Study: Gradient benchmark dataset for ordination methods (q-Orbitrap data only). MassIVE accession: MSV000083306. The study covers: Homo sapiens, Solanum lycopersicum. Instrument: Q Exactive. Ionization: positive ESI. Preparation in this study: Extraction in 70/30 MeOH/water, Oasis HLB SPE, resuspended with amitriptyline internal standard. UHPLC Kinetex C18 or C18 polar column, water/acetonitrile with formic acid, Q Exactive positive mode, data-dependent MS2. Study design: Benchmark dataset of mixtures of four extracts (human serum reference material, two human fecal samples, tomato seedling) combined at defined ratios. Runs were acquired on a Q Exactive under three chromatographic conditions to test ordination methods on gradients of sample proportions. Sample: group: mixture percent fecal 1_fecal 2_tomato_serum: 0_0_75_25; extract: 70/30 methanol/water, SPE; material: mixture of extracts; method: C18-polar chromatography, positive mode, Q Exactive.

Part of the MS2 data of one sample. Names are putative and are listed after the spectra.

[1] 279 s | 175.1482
    79.0544[9.3] (C6H7+)
    81.0701[19.6] (C6H9+)
    91.0543[24.7] (C7H7+)
    93.0699[19.4] (C7H9+)
    95.0856[18.0] (C7H11+)
    105.0341[3.0]
    105.0699[31.1] (C8H9+)
    107.0855[11.5] (C8H11+)
    109.1011[3.3] (C8H13+)
    119.0856[45.1] (C9H11+)
    131.0856[3.2] (C10H11+)
    133.1012[47.6] (C10H13+)
    147.1167[27.0] (C11H15+)
    173.1332[2.6]
    175.1481[100.0] (C13H19+ (precursor))
[2] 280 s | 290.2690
    71.0860[2.0] (C5H11+)
    74.0603[7.3] (C3H8NO+)
    86.0599[1.5]
    88.0758[23.1] (C4H10NO+)
    118.0862[4.5] (C5H12NO2+)
    122.0811[7.6] (C4H12NO3+)
    242.2478[44.1] (C15H32NO+)
    272.2581[2.4] (C16H34NO2+)
    290.2690[100.0] (C16H36NO3+ (precursor))
[3] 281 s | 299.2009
    91.0544[12.1] (C7H7+)
    93.0700[5.0] (C7H9+)
    105.0698[12.0] (C8H9+)
    107.0854[5.1] (C8H11+)
    109.1010[3.2]
    119.0494[5.0] (C8H7O+)
    119.0855[10.9] (C9H11+)
    121.1014[5.7]
    129.0702[5.5] (C10H9+)
    131.0856[32.6] (C10H11+)
    133.1006[2.9]
    143.0857[4.6] (C11H11+)
    145.1010[4.8] (C11H13+)
    156.0934[3.5]
    157.1007[3.3]
    159.0805[100.0] (C11H11O+)
    171.1166[5.7] (C13H15+)
    199.1117[4.2] (C14H15O+)
    221.1342[3.3]
    263.1808[4.0]
    281.1895[22.5] (C20H25O+)
    299.2008[35.1] (C20H27O2+ (precursor))
[4] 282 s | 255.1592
    81.0699[4.0]
    83.0857[3.9]
    93.0700[5.8] (C7H9+)
    95.0853[12.6] (C7H11+)
    107.0858[8.0] (C8H11+)
    109.1011[27.3] (C8H13+)
    111.0807[6.7] (C7H11O+)
    121.1012[4.5]
    123.1170[4.0] (C9H15+)
    125.0963[6.8] (C8H13O+)
    135.0804[9.5] (C9H11O+)
    135.1172[5.8] (C10H15+)
    137.0963[8.4] (C9H13O+)
    139.0753[17.2] (C8H11O2+)
    149.1325[19.3] (C11H17+)
    151.1481[13.6] (C11H19+)
    167.1430[11.6] (C11H19O+)
    191.1429[5.3] (C13H19O+)
    193.1586[5.1] (C13H21O+)
    195.1379[100.0] (C12H19O2+)
    237.1482[6.2] (C14H21O3+)
    255.1589[12.0] (C14H23O4+ (precursor))
[5] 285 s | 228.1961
    79.0544[6.1] (C6H7+)
    81.0701[44.5] (C6H9+)
    83.0857[32.5] (C6H11+)
    91.0543[5.5] (C7H7+)
    93.0699[12.3] (C7H9+)
    95.0856[100.0] (C7H11+)
    97.0649[6.3] (C6H9O+)
    97.1012[21.2] (C7H13+)
    105.0699[7.0] (C8H9+)
    107.0856[7.5] (C8H11+)
    109.1012[52.8] (C8H13+)
    111.0804[6.9] (C7H11O+)
    119.0855[14.7] (C9H11+)
    123.1167[6.7] (C9H15+)
    133.1011[16.1] (C10H13+)
    137.0961[6.3]
    147.1168[9.2] (C11H15+)
    149.1326[5.9] (C11H17+)
    151.1481[8.3] (C11H19+)
    175.1481[47.0] (C13H19+)
    193.1586[18.1] (C13H21O+)
    228.1961[9.1] (C13H26NO2+ (precursor))
[6] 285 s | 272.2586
    70.0654[2.6]
    86.0602[14.3] (C4H8NO+)
    100.0757[25.3] (C5H10NO+)
    195.1375[5.2]
    254.2479[100.0] (C16H32NO+)
    255.1583[2.1]
    272.2585[31.0] (C16H34NO2+ (precursor))
[7] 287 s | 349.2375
    79.0544[26.6] (C6H7+)
    81.0701[22.0] (C6H9+)
    85.0648[9.5] (C5H9O+)
    91.0543[32.6] (C7H7+)
    93.0701[32.6] (C7H9+)
    95.0854[23.2] (C7H11+)
    105.0701[26.7] (C8H9+)
    107.0855[23.5] (C8H11+)
    109.1011[12.2] (C8H13+)
    117.0700[17.3] (C9H9+)
    119.0856[41.3] (C9H11+)
    121.1013[10.3]
    131.0857[21.6] (C10H11+)
    133.1011[19.5] (C10H13+)
    135.1167[7.1] (C10H15+)
    143.0855[6.8] (C11H11+)
    145.1017[18.0] (C11H13+)
    147.1169[10.9] (C11H15+)
    159.1172[13.4] (C12H15+)
    219.1745[100.0] (C15H23O+)
    275.1998[17.3] (C18H27O2+)
    349.2341[25.0] (C21H33O4+ (precursor))
[8] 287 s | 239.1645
    79.0544[20.2] (C6H7+)
    81.0337[100.0] (C5H5O+)
    81.0700[21.6] (C6H9+)
    83.0492[21.8] (C5H7O+)
    83.0857[36.5] (C6H11+)
    91.0542[16.1] (C7H7+)
    95.0492[41.6] (C6H7O+)
    95.0854[9.8] (C7H11+)
    105.0700[21.1] (C8H9+)
    107.0857[9.7] (C8H11+)
    109.0648[15.0] (C7H9O+)
    111.0804[17.6] (C7H11O+)
    119.0856[17.8] (C9H11+)
    121.1011[12.2]
    129.0694[12.0] (C10H9+)
    131.0862[18.6] (C10H11+)
    133.1007[8.9] (C10H13+)
    147.1168[14.5] (C11H15+)
    157.1015[21.5] (C12H13+)
    175.1119[28.3] (C12H15O+)
    193.1222[77.1] (C12H17O2+)
    239.1641[12.0] (C14H23O3+ (precursor))
[9] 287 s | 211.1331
    79.0544[27.0] (C6H7+)
    81.0337[100.0] (C5H5O+)
    81.0700[86.5] (C6H9+)
    83.0492[44.8] (C5H7O+)
    83.0856[73.9] (C6H11+)
    91.0542[52.2] (C7H7+)
    93.0698[35.0] (C7H9+)
    95.0494[36.7] (C6H7O+)
    95.0855[97.1] (C7H11+)
    97.1011[25.9] (C7H13+)
    105.0699[35.9] (C8H9+)
    109.1011[53.4] (C8H13+)
    111.0804[23.6] (C7H11O+)
    119.0855[38.6] (C9H11+)
    133.1014[31.8] (C10H13+)
    147.1168[25.3] (C11H15+)
    157.1013[19.8] (C12H13+)
    175.1118[21.3] (C12H15O+)
    175.1477[51.6]
    193.1222[49.7] (C12H17O2+)
    193.1586[19.6]
    211.1323[22.8] (C12H19O3+ (precursor))
[10] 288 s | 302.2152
    81.0700[58.6] (C6H9+)
    83.0857[20.0] (C6H11+)
    91.0542[7.8] (C7H7+)
    93.0698[13.1] (C7H9+)
    95.0856[62.8] (C7H11+)
    97.1012[11.5] (C7H13+)
    105.0698[11.6] (C8H9+)
    107.0854[15.5] (C8H11+)
    109.1013[57.2] (C8H13+)
    119.0855[22.7] (C9H11+)
    123.1167[17.7] (C9H15+)
    133.1013[23.5] (C10H13+)
    137.0961[7.3] (C9H13O+)
    147.1167[12.5] (C11H15+)
    149.1324[9.3] (C11H17+)
    161.1324[9.1] (C12H17+)
    163.1481[11.6] (C12H19+)
    165.1639[100.0] (C12H21+)
    189.1638[76.8] (C14H21+)
    207.1744[39.6] (C14H23O+)
    237.9081[24.2]
    285.1878[23.8] (C16H29O2S+)
[11] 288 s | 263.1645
    79.0542[2.6] (C6H7+)
    81.0700[5.3] (C6H9+)
    93.0699[2.7] (C7H9+)
    95.0855[4.0] (C7H11+)
    105.0699[5.9] (C8H9+)
    107.0854[5.0] (C8H11+)
    117.0698[3.2] (C9H9+)
    119.0855[12.3] (C9H11+)
    121.1010[2.8]
    133.1012[7.1] (C10H13+)
    135.0809[3.9] (C9H11O+)
    145.1019[2.9] (C11H13+)
    147.0804[9.5] (C10H11O+)
    157.0996[4.3]
    159.1168[3.7] (C12H15+)
    161.0956[11.0] (C11H13O+)
    163.0753[3.8] (C10H11O2+)
    189.0907[7.3] (C12H13O2+)
    203.1433[5.5] (C14H19O+)
    207.1014[6.6] (C12H15O3+)
    245.1536[5.2] (C16H21O2+)
    263.1641[100.0] (C16H23O3+ (precursor))
[12] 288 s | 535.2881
    81.0338[1.7] (C5H5O+)
    81.0700[1.5] (C6H9+)
    83.0859[1.3] (C6H11+)
    91.0542[1.5] (C7H7+)
    104.1070[1.6]
    131.0853[1.4] (C10H11+)
    149.0964[1.1] (C10H13O+)
    157.8162[1.3]
    164.9462[1.2]
    175.1108[1.3] (C12H15O+)
    193.1230[1.7] (C12H17O2+)
    251.1257[16.6] (C12H20NaO4+)
    307.1514[13.5] (C15H24NaO5+)
    445.8449[1.2]
    535.2878[100.0] (C27H44NaO9+ (precursor))
[13] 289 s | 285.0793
    81.0336[3.8] (C5H5O+)
    81.0700[6.5] (C6H9+)
    83.0856[5.1]
    85.0286[4.8]
    91.0542[4.8] (C7H7+)
    93.0698[3.8] (C7H9+)
    95.0491[4.2] (C6H7O+)
    95.0854[6.9]
    107.0861[4.3] (C8H11+)
    117.0697[7.8] (C9H9+)
    119.0492[10.1] (C8H7O+)
    120.0527[10.5]
    147.0440[4.8]
    154.0415[10.0] (C8H9ClN+)
    165.1638[4.3]
    182.0371[6.0] (C9H9ClNO+)
    193.0880[11.5] (C14H11N+•)
    222.1156[10.0] (C15H14N2+•)
    228.0574[5.7] (C14H11ClN+)
    257.0840[10.8] (C15H14ClN2+)
    268.2273[8.2]
    285.0789[100.0] (C16H14ClN2O+ (precursor))
[14] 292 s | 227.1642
    71.0494[100.0] (C4H7O+)
    79.0544[8.6] (C6H7+)
    81.0700[31.6] (C6H9+)
    83.0856[2.1]
    85.0649[2.4]
    90.9767[2.2]
    91.0542[5.4] (C7H7+)
    93.0699[15.4] (C7H9+)
    95.0855[16.1] (C7H11+)
    97.0650[4.5] (C6H9O+)
    105.0698[2.7]
    107.0856[8.1] (C8H11+)
    117.0696[4.3] (C9H9+)
    121.1013[2.4]
    131.0857[4.3] (C10H11+)
    133.1013[7.0] (C10H13+)
    135.1166[13.1] (C10H15+)
    149.1324[6.3] (C11H17+)
    159.1169[10.1] (C12H15+)
    177.1273[4.2] (C12H17O+)
    195.1380[3.1]
    209.1536[3.4]
[15] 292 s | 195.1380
    71.9295[20.1]
    72.9374[12.4]
    79.0544[31.7] (C6H7+)
    81.0701[100.0] (C6H9+)
    91.0542[22.5] (C7H7+)
    93.0700[58.2] (C7H9+)
    95.0856[47.3] (C7H11+)
    97.0646[12.2] (C6H9O+)
    107.0856[24.9] (C8H11+)
    109.9588[41.3]
    113.9642[16.4]
    130.9666[36.6]
    131.0855[12.3] (C10H11+)
    133.1012[26.9] (C10H13+)
    135.0443[23.5]
    135.1169[51.8] (C10H15+)
    136.0475[72.5]
    148.9770[63.2]
    149.1325[27.8] (C11H17+)
    159.1169[20.9] (C12H15+)
    177.1272[22.7] (C12H17O+)
    195.1382[28.3] (C12H19O2+ (precursor))
[16] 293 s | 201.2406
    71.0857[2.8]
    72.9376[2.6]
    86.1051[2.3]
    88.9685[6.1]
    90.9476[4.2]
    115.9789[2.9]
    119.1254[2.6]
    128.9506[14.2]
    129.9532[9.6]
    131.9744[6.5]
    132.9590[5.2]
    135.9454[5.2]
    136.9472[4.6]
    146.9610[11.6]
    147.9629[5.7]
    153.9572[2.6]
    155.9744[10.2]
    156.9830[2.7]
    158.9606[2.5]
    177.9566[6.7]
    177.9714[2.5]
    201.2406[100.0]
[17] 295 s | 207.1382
    79.0545[39.6] (C6H7+)
    81.0701[16.9] (C6H9+)
    84.9599[4.9]
    91.0543[42.1] (C7H7+)
    93.0700[100.0] (C7H9+)
    95.0492[17.1] (C6H7O+)
    95.0856[6.9] (C7H11+)
    105.0699[23.4] (C8H9+)
    107.0855[11.7] (C8H11+)
    115.9641[14.5]
    119.0856[11.8] (C9H11+)
    123.0804[4.4] (C8H11O+)
    129.0699[11.4] (C10H9+)
    133.1012[6.7] (C10H13+)
    133.9746[5.5]
    143.0858[5.7] (C11H11+)
    145.1014[9.1] (C11H13+)
    147.1169[63.3] (C11H15+)
    161.1326[10.0] (C12H17+)
    171.1169[27.7] (C13H15+)
    189.1275[11.6] (C13H17O+)
    207.1380[27.5] (C13H19O2+ (precursor))
[18] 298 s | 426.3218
    81.0700[6.3] (C6H9+)
    93.0698[5.1] (C7H9+)
    104.1068[8.1]
    105.0702[6.7] (C8H9+)
    107.0855[7.3] (C8H11+)
    119.0856[4.8] (C9H11+)
    133.1011[4.7] (C10H13+)
    145.1012[9.0] (C11H13+)
    147.1173[3.6]
    157.1009[5.9] (C12H13+)
    159.1162[7.3] (C12H15+)
    177.0547[6.4] (C10H9O3+)
    185.1330[6.5] (C14H17+)
    199.1476[5.6] (C15H19+)
    209.1336[4.9]
    213.1637[7.0] (C16H21+)
    227.1440[4.5] (C16H19O+)
    245.1538[7.7]
    319.2421[5.2]
    337.2516[5.4]
    355.2633[100.0] (C24H35O2+)
    373.2732[31.6] (C24H37O3+)
[19] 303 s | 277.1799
    79.0545[4.7] (C6H7+)
    81.0701[24.4] (C6H9+)
    93.0700[4.5] (C7H9+)
    95.0855[4.7] (C7H11+)
    107.0854[4.1] (C8H11+)
    109.0648[10.7] (C7H9O+)
    111.0441[11.0] (C6H7O2+)
    121.1012[3.0]
    125.0596[3.9]
    133.1013[3.5]
    135.1168[4.4] (C10H15+)
    137.0597[100.0] (C8H9O2+)
    147.1169[4.9] (C11H15+)
    149.0965[3.3]
    151.0760[2.8]
    161.0962[4.6] (C11H13O+)
    163.1117[2.7]
    175.1117[4.2] (C12H15O+)
    203.1795[5.4] (C15H23+)
    231.1748[6.1] (C16H23O+)
    249.1849[4.1] (C16H25O2+)
    277.1801[6.5] (C17H25O3+ (precursor))
[20] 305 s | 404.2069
    83.0493[3.2]
    85.0285[4.0] (C4H5O2+)
    93.0699[12.8] (C7H9+)
    105.0699[100.0] (C8H9+)
    111.0443[3.6]
    121.0648[41.7] (C8H9O+)
    129.0546[4.6] (C6H9O3+)
    147.0653[5.4] (C6H11O4+)
    267.1226[3.1]
[21] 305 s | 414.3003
    76.0396[100.0] (C2H6NO2+)
    81.0700[48.6] (C6H9+)
    93.0699[38.3] (C7H9+)
    95.0855[41.6] (C7H11+)
    105.0700[34.0] (C8H9+)
    107.0856[44.6] (C8H11+)
    119.0855[42.8] (C9H11+)
    121.1012[42.9]
    133.1012[45.4] (C10H13+)
    135.1168[33.9] (C10H15+)
    147.1168[46.3] (C11H15+)
    149.1325[31.7] (C11H17+)
    158.0813[40.0] (C7H12NO3+ (piece *C(C)CCC(=O)NCC(=O)O))
    159.1167[34.4] (C12H15+)
    161.1325[78.8] (C12H17+)
    175.1480[39.1] (C13H19+)
    201.1637[56.0] (C15H21+)
    215.1795[48.9] (C16H23+)
    321.2578[57.2] (C24H33+)
    339.2683[81.2] (C24H35O+)
    396.3276[30.4]
    414.2975[94.2] (C26H40NO3+ (precursor))
[22] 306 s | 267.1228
    71.0496[2.2]
    73.0287[2.6]
    81.0337[6.5] (C5H5O+)
    83.0493[16.7] (C5H7O+)
    85.0286[19.2] (C4H5O2+)
    87.0443[2.6]
    91.0390[9.4] (C3H7O3+)
    91.0543[5.8] (C7H7+)
    93.0700[44.6] (C7H9+)
    95.0491[2.5]
    99.0443[4.3] (C5H7O2+)
    105.0700[8.6] (C8H9+)
    111.0441[12.2] (C6H7O2+)
    121.0649[100.0] (C8H9O+)
    129.0546[11.5] (C6H9O3+)
    147.0653[12.8] (C6H11O4+)
    220.9057[3.6]
[23] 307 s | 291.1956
    79.0544[27.8] (C6H7+)
    81.0701[20.5] (C6H9+)
    91.0543[23.1] (C7H7+)
    93.0700[26.0] (C7H9+)
    95.0493[24.2] (C6H7O+)
    95.0855[9.8] (C7H11+)
    105.0700[18.4] (C8H9+)
    107.0491[9.4] (C7H7O+)
    107.0855[22.2] (C8H11+)
    109.0648[69.0] (C7H9O+)
    117.0700[15.0] (C9H9+)
    119.0856[14.0] (C9H11+)
    131.0855[17.4] (C10H11+)
    133.1012[8.9] (C10H13+)
    135.0804[100.0] (C9H11O+)
    143.0855[10.8] (C11H11+)
    145.1011[12.3] (C11H13+)
    149.0960[11.1] (C10H13O+)
    161.0957[12.2] (C11H13O+)
    217.1587[19.5] (C15H21O+)
    273.1850[28.3] (C18H25O2+)
    291.1952[52.1] (C18H27O3+ (precursor))
[24] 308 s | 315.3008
    88.0757[3.1]
    254.2479[100.0] (C16H32NO+)
    298.2740[13.2] (C18H36NO2+)
    315.3006[20.4] (C18H39N2O2+ (precursor))
[25] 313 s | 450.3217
    76.0395[22.4] (C2H6NO2+)
    81.0700[14.6] (C6H9+)
    93.0698[8.6] (C7H9+)
    95.0857[10.7] (C7H11+)
    105.0698[9.5] (C8H9+)
    107.0854[15.4] (C8H11+)
    109.1012[9.5] (C8H13+)
    119.0855[13.5] (C9H11+)
    121.1014[10.4]
    133.1015[11.2] (C10H13+)
    135.1167[13.9] (C10H15+)
    145.1012[8.1] (C11H13+)
    147.1168[12.0] (C11H15+)
    149.1326[8.0] (C11H17+)
    158.0807[10.9] (C7H12NO3+)
    159.1170[7.6] (C12H15+)
    161.1329[10.9] (C12H17+)
    211.1488[7.8] (C16H19+)
    215.1794[13.9] (C16H23+)
    321.2578[18.2] (C24H33+)
    339.2684[26.9] (C24H35O+)
    414.3004[100.0] (C26H40NO3+)

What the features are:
1 (175.1482): Composition C13H19+; not identified further. Possibly formed in the source.
2 (290.2690): Ion formula probably C16H36NO3+.
Chance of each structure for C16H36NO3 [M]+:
  0.29 dodecyl-hydroxy-bis(2-hydroxyethyl)azanium, CCCCCCCCCCCC[N+](O)(CCO)CCO
  0.71 not listed
3 (299.2009): Composition C20H27O2+; not identified further.
4 (255.1592): Composition C14H23O4+; not identified further.
5 (228.1961): Composition C13H26NO2+; not identified further. Confidence 1.00.
6 (272.2586): C16H34NO2+; most likely C16H33NO2 as [M+H]+. No structure assigned.
Chance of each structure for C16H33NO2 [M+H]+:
  0.11 CCCCCCCCCCCCN1CCOC(O)C1 (in silico)
  0.89 not listed
7 (349.2375): Composition C21H33O4+; not identified further. Confidence 0.98.
8 (239.1645): Composition C14H23O3+; not identified further. Confidence 1.00.
9 (211.1331): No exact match. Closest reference: Brassylic acid, O=C(O)CCCCCCCCCCCC(=O)O ([M+H-H2O]+ 227.1642), shifted by -16.0313 (-CH4). 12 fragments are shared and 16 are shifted. Ion formula C12H19O3+. The scaffold is a hypothesis.
10 (302.2152): Ion formula probably C16H32NO2S+. Confidence 0.81.
11 (263.1645): Composition C16H23O3+; not identified further.
12 (535.2881): C27H44NaO9+; most likely C27H44O9 as [M+Na]+. No structure assigned. Confidence 0.96.
13 (285.0793): C16H14ClN2O+; most likely C16H13ClN2O as [M+H]+. No structure assigned.
14 (227.1642): Composition C13H23O3+; not identified further. Class: Fatty Acyls. Confidence 1.00.
15 (195.1380): Composition C12H19O2+; not identified further.
16 (201.2406): Not annotated.
17 (207.1382): Composition C13H19O2+; not identified further. Confidence 1.00.
18 (426.3218): Composition C24H44NO5+; not identified further. Class: Steroids and steroid derivatives.
19 (277.1799): Composition C17H25O3+; not identified further.
20 (404.2069): C22H30NO6+; most likely C22H26O6 as [M+NH4]+. No structure assigned.
Chance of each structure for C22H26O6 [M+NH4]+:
  0.29 Cc1ccc(C2OC3COC(c4ccc(C)cc4)OC3C(C(O)CO)O2)cc1
  0.09 Cc1ccc(C2OCC(C(O)C(O)C3COC(c4ccc(C)cc4)O3)O2)cc1
  0.04 Cc1ccccc1C1OC2COC(c3ccccc3C)OC2C(C(O)CO)O1
  0.03 Cc1ccc(C2OCC(C3OC(c4ccc(C)cc4)OC3C(O)CO)O2)cc1
  0.55 not listed
21 (414.3003): [M+H-2H2O]+ of Glycoursodeoxycholic acid (C26H43NO5); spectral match. CC(CCC(=O)NCC(=O)O)C1CCC2C3C(O)CC4CC(O)CCC4(C)C3CCC12C Stereochemistry is not determined.
22 (267.1228): Composition C14H19O5+; not identified further.
23 (291.1956): Composition C18H27O3+; not identified further.
24 (315.3008): C18H39N2O2+; most likely C18H38N2O2 as [M+H]+. No structure assigned. Confidence 0.99.
Chance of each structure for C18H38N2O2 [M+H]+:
  0.18 N-[2-(2-hydroxyethylamino)ethyl]tetradecanamide, CCCCCCCCCCCCCC(=O)NCCNCCO
  0.82 not listed
25 (450.3217): Glycoursodeoxycholic acid, CC(CCC(=O)NCC(=O)O)C1CCC2C3C(O)CC4CC(O)CCC4(C)C3CCC12C or a close isomer (C26H43NO5, [M+H]+). Class: Steroids and steroid derivatives. Confidence 0.96.
Chance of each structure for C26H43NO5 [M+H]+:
  0.30 glycodeoxycholic acid, CC(CCC(=O)NCC(=O)O)C1CCC2C3CCC4CC(O)CCC4(C)C3CC(O)C12C
  0.11 Glycoursodeoxycholic acid, CC(CCC(=O)NCC(=O)O)C1CCC2C3C(O)CC4CC(O)CCC4(C)C3CCC12C
  0.59 not listed
